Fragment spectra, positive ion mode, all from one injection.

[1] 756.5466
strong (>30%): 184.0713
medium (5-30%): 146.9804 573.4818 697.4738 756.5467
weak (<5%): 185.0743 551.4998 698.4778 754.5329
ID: Best formula C40H80NO8P as [M+Na]+; not identified further. tR 544 s.
Peaks: 551.4998 C33H68NaO4+ | 697.4738 C37H71NaO8P+ | 756.5467 C40H80NNaO8P+ (precursor)

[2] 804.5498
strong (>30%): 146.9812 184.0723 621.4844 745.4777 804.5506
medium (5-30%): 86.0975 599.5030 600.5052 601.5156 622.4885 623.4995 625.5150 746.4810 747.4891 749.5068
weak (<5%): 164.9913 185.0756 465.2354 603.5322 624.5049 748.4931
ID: Ion formula C44H80NNaO8P+; adduct and structure open. Likely class: Glycerophospholipids. Confidence 0.98. tR 498 s.
Peaks: 146.9812 C2H5NaO4P+ | 745.4777 C41H71NaO8P+ | 747.4891 C41H73NaO8P+ | 749.5068 C41H75NaO8P+ | 804.5506 C44H80NNaO8P+ (precursor)

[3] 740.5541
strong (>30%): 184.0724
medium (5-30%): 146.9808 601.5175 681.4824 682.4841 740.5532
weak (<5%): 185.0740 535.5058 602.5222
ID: Ion formula C40H80NNaO7P+; adduct and structure open. Likely class: Glycerophospholipids. Confidence 0.93. tR 507 s.
Peaks: 146.9808 C2H5NaO4P+ | 681.4824 C37H71NaO7P+ | 740.5532 C40H80NNaO7P+ (precursor)

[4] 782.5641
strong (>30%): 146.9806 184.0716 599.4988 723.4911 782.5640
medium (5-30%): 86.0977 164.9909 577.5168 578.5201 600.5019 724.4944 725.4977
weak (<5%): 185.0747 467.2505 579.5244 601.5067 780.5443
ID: Ion formula C42H82NNaO8P+; adduct and structure open. Likely class: Glycerophospholipids. Confidence 1.00. tR 529 s.
Peaks: 723.4911 C39H73NaO8P+ | 782.5640 C42H82NNaO8P+ (precursor)

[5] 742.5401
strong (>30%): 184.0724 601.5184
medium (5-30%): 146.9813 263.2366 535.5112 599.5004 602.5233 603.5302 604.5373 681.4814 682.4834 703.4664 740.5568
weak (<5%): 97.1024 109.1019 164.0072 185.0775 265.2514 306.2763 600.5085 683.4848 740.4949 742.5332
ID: Ion formula C41H77NO8P+; adduct and structure open. Confidence 0.99. tR 488 s.
Peaks: 263.2366 C18H31O+ | 265.2514 C18H33O+ | 599.5004 C39H67O4+ | 601.5184 C39H69O4+ | 681.4814 C39H70O7P+ | 682.4834 C38H69NO7P+ | 742.5332 C41H77NO8P+ (precursor)

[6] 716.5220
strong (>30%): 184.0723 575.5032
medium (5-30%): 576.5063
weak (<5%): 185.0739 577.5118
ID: Ion formula C39H75NO8P+; adduct and structure open. Likely class: Glycerophospholipids. Confidence 1.00. tR 483 s.
Peaks: 575.5032 C37H67O4+

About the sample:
Sample origin: Mus musculus
Mass spectrometer: impact
Preparation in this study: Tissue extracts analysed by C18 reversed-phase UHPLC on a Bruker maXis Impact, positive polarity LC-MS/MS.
Treatment: Candida colonization
Method: C18 RP-UHPLC positive maXis Impact
Material: vagina
